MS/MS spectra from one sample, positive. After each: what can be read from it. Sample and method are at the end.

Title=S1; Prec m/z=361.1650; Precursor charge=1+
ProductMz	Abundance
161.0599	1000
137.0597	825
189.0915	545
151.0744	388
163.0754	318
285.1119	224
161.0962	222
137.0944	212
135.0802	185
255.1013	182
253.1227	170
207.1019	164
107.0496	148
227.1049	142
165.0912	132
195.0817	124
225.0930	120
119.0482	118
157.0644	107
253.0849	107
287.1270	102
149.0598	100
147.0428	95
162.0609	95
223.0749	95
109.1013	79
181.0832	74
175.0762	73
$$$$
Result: The ion is C20H25O6+. (p = 1.00). Observed at 203 s.
Assigned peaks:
  107.0496 C7H7O+
  109.1013 C8H13+
  119.0482 C8H7O+
  135.0802 C9H11O+
  137.0597 C8H9O2+
  149.0598 C9H9O2+
  151.0744 C9H11O2+
  157.0644 C11H9O+
  161.0599 C10H9O2+
  161.0962 C11H13O+
  163.0754 C10H11O2+
  165.0912 C10H13O2+
  175.0762 C11H11O2+
  189.0915 C12H13O2+
  207.1019 C12H15O3+
  253.1227 C17H17O2+
  255.1013 C16H15O3+
  285.1119 C17H17O4+ (C3H8O2 lost)
  287.1270 C17H19O4+ (C3H6O2 lost)

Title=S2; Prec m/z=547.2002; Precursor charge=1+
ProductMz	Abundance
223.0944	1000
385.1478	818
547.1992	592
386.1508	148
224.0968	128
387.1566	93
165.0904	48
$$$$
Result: Ion C22H36NaO14+, likely [M+Na]+ of C22H36O14; structure open. (p = 0.98). Observed at 206 s.
Assigned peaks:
  165.0904 C10H13O2+
  223.0944 C10H16NaO4+
  385.1478 C16H26NaO9+
  547.1992 C22H36NaO14+ (precursor)

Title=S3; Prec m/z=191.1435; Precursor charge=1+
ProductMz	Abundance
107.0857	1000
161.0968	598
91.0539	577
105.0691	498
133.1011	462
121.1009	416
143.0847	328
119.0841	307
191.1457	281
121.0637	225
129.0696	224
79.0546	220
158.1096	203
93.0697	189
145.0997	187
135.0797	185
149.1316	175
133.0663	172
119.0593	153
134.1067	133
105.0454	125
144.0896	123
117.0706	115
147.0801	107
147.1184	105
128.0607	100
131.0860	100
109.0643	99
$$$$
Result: The ion is C13H19O+. (p = 1.00). Observed at 207 s.
Assigned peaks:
  79.0546 C6H7+
  91.0539 C7H7+
  93.0697 C7H9+ (C6H10O lost)
  105.0691 C8H9+ (C5H10O lost)
  107.0857 C8H11+ (C5H8O lost)
  109.0643 C7H9O+ (C6H10 lost)
  117.0706 C9H9+ (C4H10O lost)
  121.1009 C9H13+ (C4H6O lost)
  129.0696 C10H9+ (C3H10O lost)
  131.0860 C10H11+ (C3H8O lost)
  133.1011 C10H13+ (C3H6O lost)
  135.0797 C9H11O+ (C4H8 lost)
  143.0847 C11H11+ (C2H8O lost)
  147.0801 C10H11O+ (C3H8 lost)
  149.1316 C11H17+ (C2H2O lost)
  158.1096 C12H14+•
  161.0968 C11H13O+ (C2H6 lost)

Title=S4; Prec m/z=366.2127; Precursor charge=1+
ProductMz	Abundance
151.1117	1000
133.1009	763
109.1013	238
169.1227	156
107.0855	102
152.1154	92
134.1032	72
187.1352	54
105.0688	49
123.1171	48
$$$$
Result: Ion C16H32NO8+, likely [M+NH4]+ of C16H28O8; structure open. (p = 0.99). Observed at 209 s.
Assigned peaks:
  107.0855 C8H11+
  109.1013 C8H13+
  123.1171 C9H15+
  133.1009 C10H13+
  151.1117 C10H15O+
  169.1227 C10H17O2+

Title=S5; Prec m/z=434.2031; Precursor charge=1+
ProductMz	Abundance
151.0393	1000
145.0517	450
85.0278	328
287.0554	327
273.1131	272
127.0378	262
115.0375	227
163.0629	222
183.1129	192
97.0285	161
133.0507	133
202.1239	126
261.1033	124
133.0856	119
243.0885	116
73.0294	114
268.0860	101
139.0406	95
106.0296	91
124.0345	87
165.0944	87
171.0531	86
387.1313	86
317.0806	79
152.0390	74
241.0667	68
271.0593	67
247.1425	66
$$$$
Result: The ion is C19H32NO10+. (p = 0.94). Observed at 209 s.
Assigned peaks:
  73.0294 C3H5O2+
  85.0278 C4H5O2+
  97.0285 C5H5O2+
  133.0856 C6H13O3+
  151.0393 C8H7O3+
  163.0629 C9H9NO2+•
  273.1131 C16H17O4+

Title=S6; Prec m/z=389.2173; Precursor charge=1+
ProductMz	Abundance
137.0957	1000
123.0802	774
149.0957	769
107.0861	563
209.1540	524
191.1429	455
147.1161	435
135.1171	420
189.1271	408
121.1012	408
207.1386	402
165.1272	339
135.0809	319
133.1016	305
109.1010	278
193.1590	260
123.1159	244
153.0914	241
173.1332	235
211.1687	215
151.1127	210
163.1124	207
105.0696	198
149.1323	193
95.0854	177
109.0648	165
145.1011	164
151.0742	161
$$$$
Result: Ion C19H33O8+, likely [M+H]+ of C19H32O8; structure open. (p = 0.93). Observed at 214 s.
Assigned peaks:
  95.0854 C7H11+
  105.0696 C8H9+
  107.0861 C8H11+
  109.0648 C7H9O+
  109.1010 C8H13+
  121.1012 C9H13+
  123.0802 C8H11O+
  123.1159 C9H15+
  133.1016 C10H13+
  135.0809 C9H11O+
  135.1171 C10H15+
  137.0957 C9H13O+
  145.1011 C11H13+
  147.1161 C11H15+
  149.0957 C10H13O+
  149.1323 C11H17+
  153.0914 C9H13O2+
  163.1124 C11H15O+
  165.1272 C11H17O+
  173.1332 C13H17+
  189.1271 C13H17O+
  191.1429 C13H19O+
  193.1590 C13H21O+
  207.1386 C13H19O2+
  209.1540 C13H21O2+
  211.1687 C13H23O2+

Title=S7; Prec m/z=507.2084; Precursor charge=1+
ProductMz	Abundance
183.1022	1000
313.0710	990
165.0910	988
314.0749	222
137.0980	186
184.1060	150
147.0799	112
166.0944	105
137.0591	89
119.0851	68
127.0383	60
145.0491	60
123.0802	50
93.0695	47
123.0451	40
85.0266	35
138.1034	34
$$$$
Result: The ion is C22H35O13+. (p = 0.95). Observed at 216 s.
Assigned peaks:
  93.0695 C7H9+
  119.0851 C9H11+
  123.0802 C8H11O+
  127.0383 C6H7O3+
  137.0591 C8H9O2+
  145.0491 C6H9O4+
  147.0799 C10H11O+
  165.0910 C10H13O2+
  183.1022 C10H15O3+

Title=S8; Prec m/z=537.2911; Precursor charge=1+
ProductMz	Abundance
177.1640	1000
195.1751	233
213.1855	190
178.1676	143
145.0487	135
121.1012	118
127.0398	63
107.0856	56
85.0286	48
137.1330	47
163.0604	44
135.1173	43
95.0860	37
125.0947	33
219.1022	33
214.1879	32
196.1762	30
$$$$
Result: The ion is C25H45O12+. (p = 0.99). Observed at 221 s.
Assigned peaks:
  85.0286 C4H5O2+
  107.0856 C8H11+
  121.1012 C9H13+
  127.0398 C6H7O3+
  135.1173 C10H15+
  137.1330 C10H17+
  145.0487 C6H9O4+
  163.0604 C6H11O5+
  177.1640 C13H21+
  195.1751 C13H23O+
  213.1855 C13H25O2+

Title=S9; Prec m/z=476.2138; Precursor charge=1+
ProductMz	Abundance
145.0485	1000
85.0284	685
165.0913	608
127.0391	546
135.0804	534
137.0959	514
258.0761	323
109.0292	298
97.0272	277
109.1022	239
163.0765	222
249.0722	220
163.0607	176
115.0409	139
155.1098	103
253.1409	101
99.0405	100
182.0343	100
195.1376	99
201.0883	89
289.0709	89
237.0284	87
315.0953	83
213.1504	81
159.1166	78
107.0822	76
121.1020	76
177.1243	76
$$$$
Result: The ion is C21H34NO11+. (p = 0.99). Observed at 222 s.
Assigned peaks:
  85.0284 C4H5O2+
  109.0292 C6H5O2+
  121.1020 C9H13+
  127.0391 C6H7O3+
  135.0804 C9H11O+
  137.0959 C9H13O+
  145.0485 C6H9O4+
  159.1166 C12H15+
  163.0607 C6H11O5+
  165.0913 C10H13O2+
  195.1376 C12H19O2+
  258.0761 C14H12NO4+

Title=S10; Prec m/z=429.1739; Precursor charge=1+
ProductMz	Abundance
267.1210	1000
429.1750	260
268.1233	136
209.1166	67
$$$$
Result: Ion C18H30NaO10+, likely [M+Na]+ of C18H30O10; structure open. (p = 0.98). Observed at 224 s.
Assigned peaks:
  209.1166 C12H17O3+
  267.1210 C12H20NaO5+
  429.1750 C18H30NaO10+ (precursor)

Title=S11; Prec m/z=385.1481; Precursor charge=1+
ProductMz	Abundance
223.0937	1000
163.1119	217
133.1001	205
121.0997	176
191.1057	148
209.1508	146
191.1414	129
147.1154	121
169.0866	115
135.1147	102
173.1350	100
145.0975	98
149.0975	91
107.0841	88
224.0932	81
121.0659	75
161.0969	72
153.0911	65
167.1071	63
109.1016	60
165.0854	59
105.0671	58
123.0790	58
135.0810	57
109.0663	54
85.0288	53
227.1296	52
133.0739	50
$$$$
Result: The ion is C16H26NaO9+. (p = 0.92). Observed at 227 s.
Assigned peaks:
  85.0288 C4H5O2+
  109.1016 C8H13+
  135.0810 C9H11O+
  153.0911 C9H13O2+
  161.0969 C11H13O+
  163.1119 C11H15O+
  167.1071 C10H15O2+
  169.0866 C9H13O3+
  191.1057 C12H15O2+
  191.1414 C11H20NaO+
  209.1508 C11H22NaO2+
  223.0937 C10H16NaO4+

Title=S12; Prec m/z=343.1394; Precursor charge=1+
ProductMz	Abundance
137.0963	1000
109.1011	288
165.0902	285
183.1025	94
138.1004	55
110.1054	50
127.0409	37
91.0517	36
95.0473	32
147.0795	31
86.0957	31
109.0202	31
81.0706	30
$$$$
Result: The ion is C16H23O8+. (p = 0.95). Observed at 229 s.
Assigned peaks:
  109.1011 C8H13+
  137.0963 C9H13O+
  165.0902 C10H13O2+
  183.1025 C10H15O3+

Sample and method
Source given for the study: food metagenome
MS platform: maXis
Sample metadata: material: Peach_raw; setting: solid material, frozen; extract: ethanol-water (19:1); food category: food_source_plant; method: C18 reverse phase UHPLC, ESI positive, Bruker maXis impact HD
Title: GFOP - Food - Beverage - Data set 1
